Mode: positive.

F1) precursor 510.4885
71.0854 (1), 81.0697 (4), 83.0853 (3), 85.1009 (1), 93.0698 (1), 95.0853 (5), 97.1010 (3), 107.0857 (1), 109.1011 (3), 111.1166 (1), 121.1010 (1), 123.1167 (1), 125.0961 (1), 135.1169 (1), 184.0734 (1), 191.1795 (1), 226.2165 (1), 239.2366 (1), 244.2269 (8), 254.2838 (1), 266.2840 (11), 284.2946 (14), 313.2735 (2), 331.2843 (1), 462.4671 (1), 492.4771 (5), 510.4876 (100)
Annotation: Composition C32H64NO3+; not identified further. (p = 1.00). Eluted at 10.3 min.
Assigned peaks: m/z 71.0854 C5H11+; m/z 81.0697 C6H9+; m/z 83.0853 C6H11+; m/z 95.0853 C7H11+; m/z 97.1010 C7H13+; m/z 107.0857 C8H11+; m/z 109.1011 C8H13+; m/z 111.1166 C8H15+; m/z 121.1010 C9H13+; m/z 123.1167 C9H15+; m/z 125.0961 C8H13O+; m/z 135.1169 C10H15+; m/z 191.1795 C14H23+; m/z 226.2165 C14H28NO+; m/z 244.2269 C14H30NO2+; m/z 254.2838 C17H36N+; m/z 266.2840 C18H36N+; m/z 284.2946 C18H38NO+; m/z 313.2735 C19H37O3+; m/z 462.4671 C31H60NO+ loss of CH4O2; m/z 492.4771 C32H62NO2+ loss of H2O; m/z 510.4876 C32H64NO3+ (precursor)

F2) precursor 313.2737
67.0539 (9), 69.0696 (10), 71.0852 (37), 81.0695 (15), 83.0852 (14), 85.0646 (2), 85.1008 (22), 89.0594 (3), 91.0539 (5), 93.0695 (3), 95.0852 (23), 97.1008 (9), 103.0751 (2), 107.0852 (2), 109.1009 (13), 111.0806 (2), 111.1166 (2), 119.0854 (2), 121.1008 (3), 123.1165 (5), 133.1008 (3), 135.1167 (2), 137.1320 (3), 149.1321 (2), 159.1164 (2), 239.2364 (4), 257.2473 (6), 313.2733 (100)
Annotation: Composition C19H37O3+; not identified further. (p = 1.00). Eluted at 10.5 min.
Assigned peaks: m/z 67.0539 C5H7+; m/z 69.0696 C5H9+; m/z 71.0852 C5H11+; m/z 81.0695 C6H9+; m/z 83.0852 C6H11+; m/z 85.0646 C5H9O+; m/z 85.1008 C6H13+; m/z 91.0539 C7H7+; m/z 93.0695 C7H9+; m/z 95.0852 C7H11+; m/z 97.1008 C7H13+; m/z 103.0751 C5H11O2+; m/z 107.0852 C8H11+; m/z 109.1009 C8H13+; m/z 111.0806 C7H11O+; m/z 111.1166 C8H15+; m/z 119.0854 C9H11+; m/z 121.1008 C9H13+; m/z 123.1165 C9H15+; m/z 133.1008 C10H13+; m/z 135.1167 C10H15+; m/z 137.1320 C10H17+; m/z 149.1321 C11H17+; m/z 159.1164 C12H15+; m/z 239.2364 C16H31O+ loss of C3H6O2; m/z 257.2473 C16H33O2+ loss of C3H4O; m/z 313.2733 C19H37O3+ (precursor)

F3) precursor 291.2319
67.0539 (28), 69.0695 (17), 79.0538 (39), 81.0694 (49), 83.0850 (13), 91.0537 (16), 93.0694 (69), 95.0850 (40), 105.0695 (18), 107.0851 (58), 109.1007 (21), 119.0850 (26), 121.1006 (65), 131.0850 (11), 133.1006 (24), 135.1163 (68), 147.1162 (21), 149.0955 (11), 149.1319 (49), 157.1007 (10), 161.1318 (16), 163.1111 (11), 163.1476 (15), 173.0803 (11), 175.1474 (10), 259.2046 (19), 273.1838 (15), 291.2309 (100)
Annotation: Composition C19H31O2+; not identified further. Likely class: Fatty Acyls. (p = 1.00). Eluted at 10.5 min.
Assigned peaks: m/z 67.0539 C5H7+; m/z 69.0695 C5H9+; m/z 79.0538 C6H7+; m/z 81.0694 C6H9+; m/z 83.0850 C6H11+; m/z 91.0537 C7H7+; m/z 93.0694 C7H9+; m/z 95.0850 C7H11+; m/z 105.0695 C8H9+; m/z 107.0851 C8H11+; m/z 109.1007 C8H13+; m/z 119.0850 C9H11+; m/z 121.1006 C9H13+; m/z 131.0850 C10H11+; m/z 133.1006 C10H13+; m/z 135.1163 C10H15+; m/z 147.1162 C11H15+; m/z 149.0955 C10H13O+; m/z 149.1319 C11H17+; m/z 157.1007 C12H13+; m/z 161.1318 C12H17+; m/z 163.1111 C11H15O+; m/z 163.1476 C12H19+; m/z 175.1474 C13H19+; m/z 259.2046 C18H27O+ loss of CH4O; m/z 291.2309 C19H31O2+ (precursor)

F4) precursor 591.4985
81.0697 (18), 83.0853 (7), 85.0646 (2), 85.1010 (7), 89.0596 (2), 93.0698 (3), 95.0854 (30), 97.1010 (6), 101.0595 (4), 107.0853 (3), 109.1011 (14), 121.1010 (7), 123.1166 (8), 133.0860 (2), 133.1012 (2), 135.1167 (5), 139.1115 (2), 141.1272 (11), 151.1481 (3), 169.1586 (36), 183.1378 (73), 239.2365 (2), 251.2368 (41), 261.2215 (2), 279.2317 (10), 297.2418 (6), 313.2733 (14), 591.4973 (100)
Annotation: Tentative composition C37H67O5+. (p = 0.65). Eluted at 10.5 min.
Assigned peaks: m/z 81.0697 C6H9+; m/z 83.0853 C6H11+; m/z 85.1010 C6H13+; m/z 93.0698 C7H9+; m/z 95.0854 C7H11+; m/z 97.1010 C7H13+; m/z 101.0595 C5H9O2+; m/z 109.1011 C8H13+; m/z 121.1010 C9H13+; m/z 123.1166 C9H15+; m/z 135.1167 C10H15+; m/z 141.1272 C9H17O+; m/z 151.1481 C11H19+; m/z 169.1586 C11H21O+; m/z 183.1378 C11H19O2+; m/z 251.2368 C17H31O+; m/z 279.2317 C18H31O2+; m/z 297.2418 C18H33O3+; m/z 313.2733 C19H37O3+; m/z 591.4973 C37H67O5+ (precursor)

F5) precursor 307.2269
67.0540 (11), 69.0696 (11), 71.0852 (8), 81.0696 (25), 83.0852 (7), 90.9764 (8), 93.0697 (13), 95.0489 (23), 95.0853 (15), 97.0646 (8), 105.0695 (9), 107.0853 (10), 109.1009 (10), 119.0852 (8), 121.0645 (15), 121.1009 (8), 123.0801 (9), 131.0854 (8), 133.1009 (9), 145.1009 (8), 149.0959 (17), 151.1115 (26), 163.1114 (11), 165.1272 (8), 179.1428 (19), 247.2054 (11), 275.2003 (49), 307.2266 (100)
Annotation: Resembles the [M+H-H2O]+ spectrum of FA 18:3;O2 (m/z 293.2111); the precursor differs by +CH2. That gives C19H31O3+. Treat the relationship as a lead only. Eluted at 10.5 min.
Assigned peaks: m/z 67.0540 C5H7+; m/z 69.0696 C5H9+; m/z 71.0852 C5H11+; m/z 81.0696 C6H9+; m/z 83.0852 C6H11+; m/z 93.0697 C7H9+; m/z 95.0489 C6H7O+; m/z 95.0853 C7H11+; m/z 97.0646 C6H9O+; m/z 105.0695 C8H9+; m/z 107.0853 C8H11+; m/z 109.1009 C8H13+; m/z 119.0852 C9H11+; m/z 121.0645 C8H9O+; m/z 121.1009 C9H13+; m/z 123.0801 C8H11O+; m/z 131.0854 C10H11+; m/z 133.1009 C10H13+; m/z 145.1009 C11H13+; m/z 149.0959 C10H13O+; m/z 151.1115 C10H15O+; m/z 163.1114 C11H15O+; m/z 165.1272 C11H17O+; m/z 179.1428 C12H19O+; m/z 275.2003 C18H27O2+ loss of CH4O; m/z 307.2266 C19H31O3+ (precursor)

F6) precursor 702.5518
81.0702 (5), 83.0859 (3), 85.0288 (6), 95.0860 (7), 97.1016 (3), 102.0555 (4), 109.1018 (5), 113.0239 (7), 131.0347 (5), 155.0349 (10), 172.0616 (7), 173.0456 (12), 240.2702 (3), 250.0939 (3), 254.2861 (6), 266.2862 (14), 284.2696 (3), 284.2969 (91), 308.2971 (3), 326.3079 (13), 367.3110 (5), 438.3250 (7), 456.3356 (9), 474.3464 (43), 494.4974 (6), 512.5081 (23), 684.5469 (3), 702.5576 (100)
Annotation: Unknown. Eluted at 10.4 min.

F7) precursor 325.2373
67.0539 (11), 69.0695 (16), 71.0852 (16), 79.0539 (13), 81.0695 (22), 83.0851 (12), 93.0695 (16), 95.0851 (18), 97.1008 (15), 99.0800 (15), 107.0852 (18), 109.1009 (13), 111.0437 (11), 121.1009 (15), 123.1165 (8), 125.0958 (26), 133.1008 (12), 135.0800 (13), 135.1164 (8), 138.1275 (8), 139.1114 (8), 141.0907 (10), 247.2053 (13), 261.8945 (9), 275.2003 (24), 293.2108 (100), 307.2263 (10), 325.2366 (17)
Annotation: C19H33O4+; most likely C19H32O4 as [M+H]+. No structure assigned. (p = 0.94). Eluted at 10.5 min.
Assigned peaks: m/z 67.0539 C5H7+; m/z 69.0695 C5H9+; m/z 71.0852 C5H11+; m/z 79.0539 C6H7+; m/z 81.0695 C6H9+; m/z 83.0851 C6H11+; m/z 93.0695 C7H9+; m/z 95.0851 C7H11+; m/z 97.1008 C7H13+; m/z 99.0800 C6H11O+; m/z 107.0852 C8H11+; m/z 109.1009 C8H13+; m/z 111.0437 C6H7O2+; m/z 121.1009 C9H13+; m/z 123.1165 C9H15+; m/z 125.0958 C8H13O+; m/z 133.1008 C10H13+; m/z 135.0800 C9H11O+; m/z 135.1164 C10H15+; m/z 139.1114 C9H15O+; m/z 141.0907 C8H13O2+; m/z 247.2053 C17H27O+ loss of C2H6O3; m/z 275.2003 C18H27O2+ loss of CH6O2; m/z 293.2108 C18H29O3+ loss of CH4O; m/z 307.2263 C19H31O3+ loss of H2O; m/z 325.2366 C19H33O4+ (precursor)

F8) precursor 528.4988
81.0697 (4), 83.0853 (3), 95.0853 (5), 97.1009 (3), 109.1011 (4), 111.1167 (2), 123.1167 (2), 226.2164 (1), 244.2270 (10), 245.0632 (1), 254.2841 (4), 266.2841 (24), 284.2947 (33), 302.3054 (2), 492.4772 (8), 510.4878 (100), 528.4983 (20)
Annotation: Composition C32H66NO4+; not identified further. Likely class: Sphingolipids. (p = 1.00). Eluted at 10.3 min.
Assigned peaks: m/z 95.0853 C7H11+; m/z 244.2270 C14H30NO2+; m/z 254.2841 C17H36N+; m/z 266.2841 C18H36N+; m/z 284.2947 C18H38NO+; m/z 492.4772 C32H62NO2+ loss of 2 H2O; m/z 510.4878 C32H64NO3+ loss of H2O; m/z 528.4983 C32H66NO4+ (precursor)

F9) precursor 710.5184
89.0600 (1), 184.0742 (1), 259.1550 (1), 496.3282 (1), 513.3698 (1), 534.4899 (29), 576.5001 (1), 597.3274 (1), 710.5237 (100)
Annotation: No confident match or formula. Eluted at 10.3 min.

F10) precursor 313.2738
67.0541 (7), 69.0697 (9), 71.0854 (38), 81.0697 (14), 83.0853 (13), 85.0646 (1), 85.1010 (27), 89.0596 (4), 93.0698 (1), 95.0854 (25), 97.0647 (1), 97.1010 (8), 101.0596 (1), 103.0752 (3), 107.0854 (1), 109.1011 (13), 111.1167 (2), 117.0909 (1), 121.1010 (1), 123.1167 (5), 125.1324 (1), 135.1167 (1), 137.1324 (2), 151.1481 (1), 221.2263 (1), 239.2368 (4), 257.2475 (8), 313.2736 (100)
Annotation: Composition C19H37O3+; not identified further. Likely class: Glycerolipids. (p = 1.00). Eluted at 10.4 min.
Assigned peaks: m/z 67.0541 C5H7+; m/z 69.0697 C5H9+; m/z 71.0854 C5H11+; m/z 81.0697 C6H9+; m/z 83.0853 C6H11+; m/z 85.1010 C6H13+; m/z 95.0854 C7H11+; m/z 97.1010 C7H13+; m/z 103.0752 C5H11O2+; m/z 109.1011 C8H13+; m/z 111.1167 C8H15+; m/z 123.1167 C9H15+; m/z 137.1324 C10H17+; m/z 239.2368 C16H31O+ loss of C3H6O2; m/z 257.2475 C16H33O2+ loss of C3H4O; m/z 313.2736 C19H37O3+ (precursor)

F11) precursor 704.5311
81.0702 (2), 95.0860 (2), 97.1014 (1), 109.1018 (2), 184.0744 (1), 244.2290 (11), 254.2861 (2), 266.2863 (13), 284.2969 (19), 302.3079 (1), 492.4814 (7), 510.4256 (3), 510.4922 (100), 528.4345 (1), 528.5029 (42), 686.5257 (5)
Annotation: Unassigned. Eluted at 10.5 min.

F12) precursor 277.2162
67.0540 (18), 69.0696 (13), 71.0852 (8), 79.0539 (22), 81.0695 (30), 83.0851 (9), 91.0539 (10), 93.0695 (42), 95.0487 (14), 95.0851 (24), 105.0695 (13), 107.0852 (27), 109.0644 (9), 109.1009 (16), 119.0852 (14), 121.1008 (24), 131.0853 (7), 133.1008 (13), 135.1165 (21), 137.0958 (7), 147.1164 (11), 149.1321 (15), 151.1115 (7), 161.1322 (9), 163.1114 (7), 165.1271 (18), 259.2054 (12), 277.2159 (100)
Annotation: Composition C18H29O2+; not identified further. (p = 1.00). Eluted at 10.5 min.
Assigned peaks: m/z 67.0540 C5H7+; m/z 69.0696 C5H9+; m/z 71.0852 C5H11+; m/z 79.0539 C6H7+; m/z 81.0695 C6H9+; m/z 83.0851 C6H11+; m/z 91.0539 C7H7+; m/z 93.0695 C7H9+; m/z 95.0487 C6H7O+; m/z 95.0851 C7H11+; m/z 105.0695 C8H9+; m/z 107.0852 C8H11+; m/z 109.0644 C7H9O+; m/z 109.1009 C8H13+; m/z 119.0852 C9H11+; m/z 121.1008 C9H13+; m/z 131.0853 C10H11+; m/z 133.1008 C10H13+; m/z 135.1165 C10H15+; m/z 137.0958 C9H13O+; m/z 147.1164 C11H15+; m/z 149.1321 C11H17+; m/z 151.1115 C10H15O+; m/z 161.1322 C12H17+; m/z 163.1114 C11H15O+; m/z 165.1271 C11H17O+; m/z 259.2054 C18H27O+ loss of H2O; m/z 277.2159 C18H29O2+ (precursor)

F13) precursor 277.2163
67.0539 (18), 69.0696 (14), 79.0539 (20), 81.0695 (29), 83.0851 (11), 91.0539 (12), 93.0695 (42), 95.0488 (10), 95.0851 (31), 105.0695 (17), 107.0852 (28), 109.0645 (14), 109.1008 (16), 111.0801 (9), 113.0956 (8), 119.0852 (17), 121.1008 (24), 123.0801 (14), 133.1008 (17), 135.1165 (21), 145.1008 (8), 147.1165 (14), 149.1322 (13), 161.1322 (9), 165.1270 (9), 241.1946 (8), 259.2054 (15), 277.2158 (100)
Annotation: Composition C18H29O2+; not identified further. (p = 1.00). Eluted at 10.3 min.
Assigned peaks: m/z 67.0539 C5H7+; m/z 69.0696 C5H9+; m/z 79.0539 C6H7+; m/z 81.0695 C6H9+; m/z 83.0851 C6H11+; m/z 91.0539 C7H7+; m/z 93.0695 C7H9+; m/z 95.0488 C6H7O+; m/z 95.0851 C7H11+; m/z 105.0695 C8H9+; m/z 107.0852 C8H11+; m/z 109.0645 C7H9O+; m/z 109.1008 C8H13+; m/z 111.0801 C7H11O+; m/z 113.0956 C7H13O+; m/z 119.0852 C9H11+; m/z 121.1008 C9H13+; m/z 123.0801 C8H11O+; m/z 133.1008 C10H13+; m/z 135.1165 C10H15+; m/z 145.1008 C11H13+; m/z 147.1165 C11H15+; m/z 149.1322 C11H17+; m/z 161.1322 C12H17+; m/z 165.1270 C11H17O+; m/z 241.1946 C18H25+ loss of 2 H2O; m/z 259.2054 C18H27O+ loss of H2O; m/z 277.2158 C18H29O2+ (precursor)

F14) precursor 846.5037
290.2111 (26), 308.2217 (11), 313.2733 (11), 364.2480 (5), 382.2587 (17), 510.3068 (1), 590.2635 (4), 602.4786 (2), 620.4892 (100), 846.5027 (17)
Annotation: Unknown. Eluted at 10.4 min.

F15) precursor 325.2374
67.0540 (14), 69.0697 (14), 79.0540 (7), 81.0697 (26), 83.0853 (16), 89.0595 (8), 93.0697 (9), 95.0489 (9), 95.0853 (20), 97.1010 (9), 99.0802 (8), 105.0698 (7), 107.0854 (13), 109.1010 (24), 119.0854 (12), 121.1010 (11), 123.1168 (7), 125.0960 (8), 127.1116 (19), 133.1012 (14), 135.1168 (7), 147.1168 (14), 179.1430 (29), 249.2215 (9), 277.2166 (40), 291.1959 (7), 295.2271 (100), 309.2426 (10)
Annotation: Composition C19H33O4+; not identified further. (p = 0.99). Eluted at 10.5 min.
Assigned peaks: m/z 67.0540 C5H7+; m/z 69.0697 C5H9+; m/z 79.0540 C6H7+; m/z 81.0697 C6H9+; m/z 83.0853 C6H11+; m/z 93.0697 C7H9+; m/z 95.0489 C6H7O+; m/z 95.0853 C7H11+; m/z 97.1010 C7H13+; m/z 99.0802 C6H11O+; m/z 105.0698 C8H9+; m/z 107.0854 C8H11+; m/z 109.1010 C8H13+; m/z 119.0854 C9H11+; m/z 121.1010 C9H13+; m/z 123.1168 C9H15+; m/z 125.0960 C8H13O+; m/z 127.1116 C8H15O+; m/z 133.1012 C10H13+; m/z 135.1168 C10H15+; m/z 147.1168 C11H15+; m/z 179.1430 C12H19O+; m/z 249.2215 C17H29O+ loss of C2H4O3; m/z 295.2271 C18H31O3+ loss of CH2O

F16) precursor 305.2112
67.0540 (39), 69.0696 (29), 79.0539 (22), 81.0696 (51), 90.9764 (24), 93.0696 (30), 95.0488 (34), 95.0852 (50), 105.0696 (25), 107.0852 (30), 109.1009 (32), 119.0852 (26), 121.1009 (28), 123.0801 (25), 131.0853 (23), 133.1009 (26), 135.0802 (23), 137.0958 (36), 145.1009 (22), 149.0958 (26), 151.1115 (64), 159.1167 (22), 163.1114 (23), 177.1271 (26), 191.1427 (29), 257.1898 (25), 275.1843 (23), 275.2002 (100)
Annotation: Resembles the [M+H-2H2O]+ spectrum of FA 18:2;O3 (m/z 293.2111); the precursor differs by +C. That gives C19H29O3+. Treat the relationship as a lead only. Eluted at 10.3 min.
Assigned peaks: m/z 67.0540 C5H7+; m/z 69.0696 C5H9+; m/z 79.0539 C6H7+; m/z 81.0696 C6H9+; m/z 93.0696 C7H9+; m/z 95.0488 C6H7O+; m/z 95.0852 C7H11+; m/z 105.0696 C8H9+; m/z 107.0852 C8H11+; m/z 109.1009 C8H13+; m/z 119.0852 C9H11+; m/z 121.1009 C9H13+; m/z 123.0801 C8H11O+; m/z 131.0853 C10H11+; m/z 133.1009 C10H13+; m/z 135.0802 C9H11O+; m/z 137.0958 C9H13O+; m/z 145.1009 C11H13+; m/z 149.0958 C10H13O+; m/z 151.1115 C10H15O+; m/z 159.1167 C12H15+; m/z 163.1114 C11H15O+; m/z 257.1898 C18H25O+ loss of CH4O2; m/z 275.2002 C18H27O2+ loss of CH2O

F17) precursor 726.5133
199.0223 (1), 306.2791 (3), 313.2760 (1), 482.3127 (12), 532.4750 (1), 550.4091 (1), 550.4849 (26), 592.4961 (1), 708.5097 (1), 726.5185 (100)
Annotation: Not annotated. Eluted at 10.3 min.

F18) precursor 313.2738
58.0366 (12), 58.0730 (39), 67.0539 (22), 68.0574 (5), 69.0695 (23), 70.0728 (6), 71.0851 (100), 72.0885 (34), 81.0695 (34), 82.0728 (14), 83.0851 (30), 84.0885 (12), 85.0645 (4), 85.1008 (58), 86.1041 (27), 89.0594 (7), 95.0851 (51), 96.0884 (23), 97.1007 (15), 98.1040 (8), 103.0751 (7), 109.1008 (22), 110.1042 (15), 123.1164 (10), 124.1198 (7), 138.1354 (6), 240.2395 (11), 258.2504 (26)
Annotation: Composition C19H37O3+; not identified further. (p = 1.00). Eluted at 10.4 min.
Assigned peaks: m/z 67.0539 C5H7+; m/z 69.0695 C5H9+; m/z 71.0851 C5H11+; m/z 81.0695 C6H9+; m/z 83.0851 C6H11+; m/z 85.1008 C6H13+; m/z 95.0851 C7H11+; m/z 97.1007 C7H13+; m/z 103.0751 C5H11O2+; m/z 109.1008 C8H13+; m/z 123.1164 C9H15+

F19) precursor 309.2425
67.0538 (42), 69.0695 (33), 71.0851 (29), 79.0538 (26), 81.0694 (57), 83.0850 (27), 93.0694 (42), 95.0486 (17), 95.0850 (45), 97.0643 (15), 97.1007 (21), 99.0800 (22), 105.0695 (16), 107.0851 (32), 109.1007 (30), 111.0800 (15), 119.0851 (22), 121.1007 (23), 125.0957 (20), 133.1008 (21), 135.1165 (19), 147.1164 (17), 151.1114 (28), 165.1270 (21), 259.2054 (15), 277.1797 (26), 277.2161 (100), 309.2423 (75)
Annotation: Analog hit: FA 18:3;O | [M+H]+ | delta +14.0157 | +CH2. Formula C19H32O3, [M+H]+. Likely change: one more CH2 (methylated form or homolog). The scaffold is a hypothesis. Eluted at 10.4 min.
Assigned peaks: m/z 67.0538 C5H7+; m/z 69.0695 C5H9+; m/z 71.0851 C5H11+; m/z 79.0538 C6H7+; m/z 81.0694 C6H9+; m/z 83.0850 C6H11+; m/z 93.0694 C7H9+; m/z 95.0486 C6H7O+; m/z 95.0850 C7H11+; m/z 97.0643 C6H9O+; m/z 97.1007 C7H13+; m/z 99.0800 C6H11O+; m/z 105.0695 C8H9+; m/z 107.0851 C8H11+; m/z 109.1007 C8H13+; m/z 111.0800 C7H11O+; m/z 119.0851 C9H11+; m/z 121.1007 C9H13+; m/z 125.0957 C8H13O+; m/z 133.1008 C10H13+; m/z 135.1165 C10H15+; m/z 147.1164 C11H15+; m/z 151.1114 C10H15O+; m/z 165.1270 C11H17O+; m/z 277.2161 C18H29O2+ loss of CH4O; m/z 309.2423 C19H33O3+ (precursor)

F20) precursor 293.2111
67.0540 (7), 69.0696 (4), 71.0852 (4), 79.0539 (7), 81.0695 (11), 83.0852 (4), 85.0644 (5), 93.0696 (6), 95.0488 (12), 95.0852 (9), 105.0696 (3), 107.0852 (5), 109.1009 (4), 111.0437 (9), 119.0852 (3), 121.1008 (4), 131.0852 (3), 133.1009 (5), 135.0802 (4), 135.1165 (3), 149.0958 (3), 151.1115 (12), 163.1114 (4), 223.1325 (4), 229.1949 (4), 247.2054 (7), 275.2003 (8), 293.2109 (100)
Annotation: Composition C18H29O3+; not identified further. (p = 1.00). Eluted at 10.5 min.
Assigned peaks: m/z 67.0540 C5H7+; m/z 69.0696 C5H9+; m/z 71.0852 C5H11+; m/z 79.0539 C6H7+; m/z 81.0695 C6H9+; m/z 83.0852 C6H11+; m/z 85.0644 C5H9O+; m/z 93.0696 C7H9+; m/z 95.0488 C6H7O+; m/z 95.0852 C7H11+; m/z 105.0696 C8H9+; m/z 107.0852 C8H11+; m/z 109.1009 C8H13+; m/z 111.0437 C6H7O2+; m/z 119.0852 C9H11+; m/z 121.1008 C9H13+; m/z 131.0852 C10H11+; m/z 133.1009 C10H13+; m/z 135.0802 C9H11O+; m/z 135.1165 C10H15+; m/z 149.0958 C10H13O+; m/z 151.1115 C10H15O+; m/z 163.1114 C11H15O+; m/z 223.1325 C13H19O3+ loss of C5H10; m/z 229.1949 C17H25+ loss of CH2O2 + H2O; m/z 247.2054 C17H27O+ loss of CH2O2; m/z 275.2003 C18H27O2+ loss of H2O; m/z 293.2109 C18H29O3+ (precursor)

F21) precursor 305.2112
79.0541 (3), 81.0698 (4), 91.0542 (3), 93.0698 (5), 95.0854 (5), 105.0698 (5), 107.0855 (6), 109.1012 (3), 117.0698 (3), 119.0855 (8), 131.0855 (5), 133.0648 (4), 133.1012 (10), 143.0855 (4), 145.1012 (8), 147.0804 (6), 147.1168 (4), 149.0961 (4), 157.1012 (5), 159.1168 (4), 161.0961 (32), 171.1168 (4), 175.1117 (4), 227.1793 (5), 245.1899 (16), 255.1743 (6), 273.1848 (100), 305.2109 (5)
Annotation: Composition C19H29O3+; not identified further. (p = 1.00). Eluted at 10.3 min.
Assigned peaks: m/z 93.0698 C7H9+; m/z 95.0854 C7H11+; m/z 105.0698 C8H9+; m/z 107.0855 C8H11+; m/z 119.0855 C9H11+; m/z 131.0855 C10H11+; m/z 133.1012 C10H13+; m/z 145.1012 C11H13+; m/z 147.0804 C10H11O+; m/z 157.1012 C12H13+; m/z 161.0961 C11H13O+; m/z 175.1117 C12H15O+; m/z 227.1793 C17H23+ loss of C2H6O3; m/z 245.1899 C17H25O+ loss of C2H4O2; m/z 255.1743 C18H23O+ loss of CH6O2; m/z 273.1848 C18H25O2+ loss of CH4O; m/z 305.2109 C19H29O3+ (precursor)
Ranked candidates for C19H28O3 [M+H]+: CCC=CC=C1C(=O)C=CC1CCCCCCCC(=O)OC, p=20%; other, p=80%

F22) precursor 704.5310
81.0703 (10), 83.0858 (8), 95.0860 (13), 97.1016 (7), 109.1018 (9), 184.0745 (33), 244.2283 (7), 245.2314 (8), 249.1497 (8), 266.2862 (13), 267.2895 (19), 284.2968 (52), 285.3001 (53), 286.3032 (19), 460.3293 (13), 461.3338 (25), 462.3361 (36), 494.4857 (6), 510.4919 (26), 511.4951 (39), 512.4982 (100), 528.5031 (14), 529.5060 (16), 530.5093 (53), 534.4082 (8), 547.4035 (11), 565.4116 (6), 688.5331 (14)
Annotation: No confident match or formula. Eluted at 10.3 min.

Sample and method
MS platform: Orbitrap Fusion Lumos
Method: positive mode, MS2, Orbitrap Fusion Lumos
Material: algal extract
Title: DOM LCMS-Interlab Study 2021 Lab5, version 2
